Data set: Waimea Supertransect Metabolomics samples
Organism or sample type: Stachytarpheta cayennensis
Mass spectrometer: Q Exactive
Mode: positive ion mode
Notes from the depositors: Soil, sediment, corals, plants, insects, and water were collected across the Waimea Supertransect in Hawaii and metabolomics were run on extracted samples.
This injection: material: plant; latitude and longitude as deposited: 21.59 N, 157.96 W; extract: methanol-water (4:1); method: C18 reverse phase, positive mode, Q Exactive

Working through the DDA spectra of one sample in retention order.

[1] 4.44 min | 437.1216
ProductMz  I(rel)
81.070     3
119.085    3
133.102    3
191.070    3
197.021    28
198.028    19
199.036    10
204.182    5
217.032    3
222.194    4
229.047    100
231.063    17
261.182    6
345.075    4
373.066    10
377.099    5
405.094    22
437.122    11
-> Ion C22H22NaO8+, likely [M+Na]+ of C22H22O8; structure open.
Fragment ions: 197.021: C10H6NaO3+; 198.028: C10H7NaO3+•; 199.036: C10H8NaO3+; 229.047: C11H10NaO4+; 231.063: C11H12NaO4+; 345.075: C21H13O5+ (loss of CH9NaO3); 377.099: C20H18NaO6+ (loss of C2H4O2); 405.094: C21H18NaO7+ (loss of CH4O); 437.122: C22H22NaO8+ precursor

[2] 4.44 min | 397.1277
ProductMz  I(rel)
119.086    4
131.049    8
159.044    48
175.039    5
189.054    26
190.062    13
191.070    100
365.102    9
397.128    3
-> The ion is C22H21O7+.
Fragment ions: 131.049: C9H7O+; 159.044: C10H7O2+; 175.039: C10H7O3+; 189.054: C11H9O3+; 190.062: C11H10O3+•; 191.070: C11H11O3+; 365.102: C21H17O6+ (loss of CH4O); 397.128: C22H21O7+ precursor

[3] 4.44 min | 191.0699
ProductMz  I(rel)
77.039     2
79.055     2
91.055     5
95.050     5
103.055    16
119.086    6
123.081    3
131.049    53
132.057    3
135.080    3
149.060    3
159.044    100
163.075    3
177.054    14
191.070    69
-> The ion is C11H11O3+.
Fragment ions: 91.055: C7H7+; 95.050: C6H7O+ (loss of C5H4O2); 103.055: C8H7+ (loss of C3H4O3); 119.086: C9H11+ (loss of C2O3); 131.049: C9H7O+ (loss of C2H4O2); 159.044: C10H7O2+ (loss of CH4O); 177.054: C10H9O3+ (loss of CH2); 191.070: C11H11O3+ precursor

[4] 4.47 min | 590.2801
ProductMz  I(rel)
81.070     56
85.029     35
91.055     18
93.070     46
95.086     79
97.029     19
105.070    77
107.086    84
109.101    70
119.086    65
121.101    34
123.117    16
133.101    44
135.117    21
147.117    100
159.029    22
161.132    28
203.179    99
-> Ion C27H44NO13+, likely [M+NH4]+ of C27H40O13; structure open.
Fragment ions: 81.070: C6H9+; 85.029: C4H5O2+; 91.055: C7H7+; 93.070: C7H9+; 95.086: C7H11+; 97.029: C5H5O2+; 105.070: C8H9+; 107.086: C8H11+; 109.101: C8H13+; 119.086: C9H11+; 121.101: C9H13+; 123.117: C9H15+; 133.101: C10H13+; 135.117: C10H15+; 147.117: C11H15+; 159.029: C6H7O5+; 161.132: C12H17+; 203.179: C15H23+

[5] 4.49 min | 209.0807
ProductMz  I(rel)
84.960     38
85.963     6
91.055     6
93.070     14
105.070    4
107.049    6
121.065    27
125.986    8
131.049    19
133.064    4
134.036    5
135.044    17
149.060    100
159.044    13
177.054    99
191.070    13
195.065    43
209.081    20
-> The ion is C11H13O4+.
Fragment ions: 91.055: C7H7+; 93.070: C7H9+; 107.049: C7H7O+; 121.065: C8H9O+ (loss of C3H4O3); 131.049: C9H7O+ (loss of C2H6O3); 133.064: C9H9O+ (loss of C2H4O3); 135.044: C8H7O2+ (loss of C3H6O2); 149.060: C9H9O2+ (loss of C2H4O2); 159.044: C10H7O2+ (loss of CH6O2); 177.054: C10H9O3+ (loss of CH4O); 191.070: C11H11O3+ (loss of H2O); 195.065: C10H11O4+ (loss of CH2); 209.081: C11H13O4+ precursor

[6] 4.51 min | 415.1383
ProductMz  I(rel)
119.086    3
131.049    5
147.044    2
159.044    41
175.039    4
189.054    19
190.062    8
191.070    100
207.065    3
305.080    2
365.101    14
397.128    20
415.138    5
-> The ion is C22H23O8+.
Fragment ions: 131.049: C9H7O+; 159.044: C10H7O2+; 175.039: C10H7O3+; 189.054: C11H9O3+; 191.070: C11H11O3+; 365.101: C21H17O6+ (loss of CH6O2); 397.128: C22H21O7+ (loss of H2O); 415.138: C22H23O8+ precursor

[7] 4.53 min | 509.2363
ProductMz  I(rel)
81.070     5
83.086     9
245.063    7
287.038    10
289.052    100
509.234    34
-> The ion is C24H38NaO10+.
Fragment ions: 81.070: C6H9+; 83.086: C6H11+; 245.063: C8H14NaO7+; 287.038: C9H12NaO9+; 289.052: C9H14NaO9+; 509.234: C24H38NaO10+ precursor

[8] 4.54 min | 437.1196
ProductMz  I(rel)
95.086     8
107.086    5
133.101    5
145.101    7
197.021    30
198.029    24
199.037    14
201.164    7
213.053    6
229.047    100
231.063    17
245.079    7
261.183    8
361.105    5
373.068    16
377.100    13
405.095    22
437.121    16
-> Ion C22H22NaO8+, likely [M+Na]+ of C22H22O8; structure open.
Fragment ions: 95.086: C7H11+; 107.086: C8H11+; 133.101: C10H13+; 145.101: C11H13+; 197.021: C10H6NaO3+; 198.029: C10H7NaO3+•; 199.037: C10H8NaO3+; 213.053: C11H10NaO3+; 229.047: C11H10NaO4+; 231.063: C11H12NaO4+; 245.079: C12H14NaO4+; 361.105: C20H18NaO5+ (loss of C2H4O3); 377.100: C20H18NaO6+ (loss of C2H4O2); 405.095: C21H18NaO7+ (loss of CH4O); 437.121: C22H22NaO8+ precursor

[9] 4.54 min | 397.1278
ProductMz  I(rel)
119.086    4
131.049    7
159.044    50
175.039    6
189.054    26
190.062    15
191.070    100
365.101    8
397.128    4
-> The ion is C22H21O7+.
Fragment ions: 119.086: C9H11+; 131.049: C9H7O+; 159.044: C10H7O2+; 175.039: C10H7O3+; 189.054: C11H9O3+; 190.062: C11H10O3+•; 191.070: C11H11O3+; 365.101: C21H17O6+ (loss of CH4O); 397.128: C22H21O7+ precursor

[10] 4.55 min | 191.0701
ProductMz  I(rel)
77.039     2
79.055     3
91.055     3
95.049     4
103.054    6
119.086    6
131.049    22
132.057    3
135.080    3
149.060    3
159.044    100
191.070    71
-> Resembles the [M+H-H2O]+ spectrum of Sinapyl alcohol (COc1cc(C=CCO)cc(OC)c1O, m/z 193.0859); the precursor differs by -H2. Ion formula C11H11O3+. The link is tentative. Co-elutes with 6, which gives this ion as a fragment: possibly formed in the source.
Fragment ions: 77.039: C6H5+; 79.055: C6H7+; 91.055: C7H7+; 95.049: C6H7O+ (loss of C5H4O2); 103.054: C8H7+ (loss of C3H4O3); 119.086: C9H11+ (loss of C2O3); 131.049: C9H7O+ (loss of C2H4O2); 135.080: C9H11O+ (loss of C2O2); 149.060: C9H9O2+ (loss of C2H2O); 159.044: C10H7O2+ (loss of CH4O); 191.070: C11H11O3+ precursor

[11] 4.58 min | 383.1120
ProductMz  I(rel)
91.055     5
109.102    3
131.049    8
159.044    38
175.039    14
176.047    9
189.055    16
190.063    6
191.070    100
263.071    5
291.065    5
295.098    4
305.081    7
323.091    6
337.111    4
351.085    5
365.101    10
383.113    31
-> The ion is C21H19O7+.
Fragment ions: 91.055: C7H7+; 131.049: C9H7O+; 159.044: C10H7O2+; 175.039: C10H7O3+; 189.055: C11H9O3+; 191.070: C11H11O3+; 263.071: C17H11O3+; 291.065: C18H11O4+ (loss of C3H8O3); 295.098: C18H15O4+ (loss of C3H4O3); 305.081: C19H13O4+ (loss of C2H6O3); 365.101: C21H17O6+ (loss of H2O); 383.113: C21H19O7+ precursor

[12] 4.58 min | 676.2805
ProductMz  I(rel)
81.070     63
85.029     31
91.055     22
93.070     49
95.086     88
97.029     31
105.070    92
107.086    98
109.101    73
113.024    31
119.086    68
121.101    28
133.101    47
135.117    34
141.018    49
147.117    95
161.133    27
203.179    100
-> Ion C30H46NO16+, likely [M+NH4]+ of C30H42O16; structure open.
Fragment ions: 81.070: C6H9+; 85.029: C4H5O2+; 91.055: C7H7+; 93.070: C7H9+; 95.086: C7H11+; 97.029: C5H5O2+; 105.070: C8H9+; 107.086: C8H11+; 109.101: C8H13+; 113.024: C5H5O3+; 119.086: C9H11+; 121.101: C9H13+; 133.101: C10H13+; 135.117: C10H15+; 141.018: C6H5O4+; 147.117: C11H15+; 161.133: C12H17+; 203.179: C15H23+

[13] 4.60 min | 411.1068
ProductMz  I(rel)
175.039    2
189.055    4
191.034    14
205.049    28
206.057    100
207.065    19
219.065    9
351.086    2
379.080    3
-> Best ion formula, uncertain: C22H19O8+.
Fragment ions: 189.055: C11H9O3+; 191.034: C10H7O4+; 205.049: C11H9O4+; 206.057: C11H10O4+•; 207.065: C11H11O4+; 219.065: C12H11O4+

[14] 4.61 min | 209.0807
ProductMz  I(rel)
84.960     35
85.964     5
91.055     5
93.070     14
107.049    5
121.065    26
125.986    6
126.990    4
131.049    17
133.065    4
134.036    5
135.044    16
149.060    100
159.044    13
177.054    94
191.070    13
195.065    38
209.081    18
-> The ion is C11H13O4+.
Fragment ions: 91.055: C7H7+; 93.070: C7H9+; 107.049: C7H7O+; 121.065: C8H9O+ (loss of C3H4O3); 131.049: C9H7O+ (loss of C2H6O3); 135.044: C8H7O2+ (loss of C3H6O2); 149.060: C9H9O2+ (loss of C2H4O2); 159.044: C10H7O2+ (loss of CH6O2); 177.054: C10H9O3+ (loss of CH4O); 191.070: C11H11O3+ (loss of H2O); 195.065: C10H11O4+ (loss of CH2); 209.081: C11H13O4+ precursor

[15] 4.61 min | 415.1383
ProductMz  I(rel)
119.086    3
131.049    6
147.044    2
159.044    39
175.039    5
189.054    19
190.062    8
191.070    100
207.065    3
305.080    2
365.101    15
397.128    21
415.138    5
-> The ion is C22H23O8+.
Fragment ions: 131.049: C9H7O+; 159.044: C10H7O2+; 175.039: C10H7O3+; 189.054: C11H9O3+; 191.070: C11H11O3+; 365.101: C21H17O6+ (loss of CH6O2); 397.128: C22H21O7+ (loss of H2O); 415.138: C22H23O8+ precursor

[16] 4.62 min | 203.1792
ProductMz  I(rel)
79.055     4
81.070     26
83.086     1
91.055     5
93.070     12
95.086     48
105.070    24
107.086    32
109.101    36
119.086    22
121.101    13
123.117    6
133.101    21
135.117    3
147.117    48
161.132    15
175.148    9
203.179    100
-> The ion is C15H23+.
Fragment ions: 79.055: C6H7+; 81.070: C6H9+; 91.055: C7H7+; 93.070: C7H9+; 95.086: C7H11+; 105.070: C8H9+ (loss of C7H14); 107.086: C8H11+ (loss of C7H12); 109.101: C8H13+ (loss of C7H10); 119.086: C9H11+ (loss of C6H12); 121.101: C9H13+ (loss of C6H10); 123.117: C9H15+ (loss of C6H8); 133.101: C10H13+ (loss of C5H10); 135.117: C10H15+ (loss of C5H8); 147.117: C11H15+ (loss of C4H8); 161.132: C12H17+ (loss of C3H6); 175.148: C13H19+ (loss of C2H4); 203.179: C15H23+ precursor

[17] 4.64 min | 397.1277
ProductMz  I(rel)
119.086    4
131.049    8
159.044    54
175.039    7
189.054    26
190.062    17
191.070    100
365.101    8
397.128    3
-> The ion is C22H21O7+.
Fragment ions: 131.049: C9H7O+; 159.044: C10H7O2+; 175.039: C10H7O3+; 189.054: C11H9O3+; 190.062: C11H10O3+•; 191.070: C11H11O3+; 365.101: C21H17O6+ (loss of CH4O); 397.128: C22H21O7+ precursor

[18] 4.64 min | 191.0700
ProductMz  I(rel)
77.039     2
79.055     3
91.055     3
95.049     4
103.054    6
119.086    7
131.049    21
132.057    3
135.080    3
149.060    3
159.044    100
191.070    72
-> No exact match. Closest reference: Sinapyl alcohol, COc1cc(C=CCO)cc(OC)c1O ([M+H-H2O]+ 193.0859), shifted by -2.0157 (-H2). Ion formula C11H11O3+. Treat the relationship as a lead only. May be an in-source fragment of 15.
Fragment ions: 77.039: C6H5+; 79.055: C6H7+; 91.055: C7H7+; 95.049: C6H7O+ (loss of C5H4O2); 103.054: C8H7+ (loss of C3H4O3); 119.086: C9H11+ (loss of C2O3); 131.049: C9H7O+ (loss of C2H4O2); 135.080: C9H11O+ (loss of C2O2); 149.060: C9H9O2+ (loss of C2H2O); 159.044: C10H7O2+ (loss of CH4O); 191.070: C11H11O3+ precursor

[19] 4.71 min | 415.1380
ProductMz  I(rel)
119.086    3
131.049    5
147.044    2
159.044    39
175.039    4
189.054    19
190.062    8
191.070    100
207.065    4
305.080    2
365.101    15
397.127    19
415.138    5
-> The ion is C22H23O8+.
Fragment ions: 131.049: C9H7O+; 159.044: C10H7O2+; 175.039: C10H7O3+; 189.054: C11H9O3+; 191.070: C11H11O3+; 365.101: C21H17O6+ (loss of CH6O2); 397.127: C22H21O7+ (loss of H2O); 415.138: C22H23O8+ precursor

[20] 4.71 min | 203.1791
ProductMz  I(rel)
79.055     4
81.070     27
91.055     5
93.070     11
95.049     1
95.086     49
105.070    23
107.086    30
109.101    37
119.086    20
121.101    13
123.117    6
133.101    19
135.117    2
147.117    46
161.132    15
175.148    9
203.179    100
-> The ion is C15H23+.
Fragment ions: 79.055: C6H7+; 81.070: C6H9+; 91.055: C7H7+; 93.070: C7H9+; 95.086: C7H11+; 105.070: C8H9+ (loss of C7H14); 107.086: C8H11+ (loss of C7H12); 109.101: C8H13+ (loss of C7H10); 119.086: C9H11+ (loss of C6H12); 121.101: C9H13+ (loss of C6H10); 123.117: C9H15+ (loss of C6H8); 133.101: C10H13+ (loss of C5H10); 135.117: C10H15+ (loss of C5H8); 147.117: C11H15+ (loss of C4H8); 161.132: C12H17+ (loss of C3H6); 175.148: C13H19+ (loss of C2H4); 203.179: C15H23+ precursor
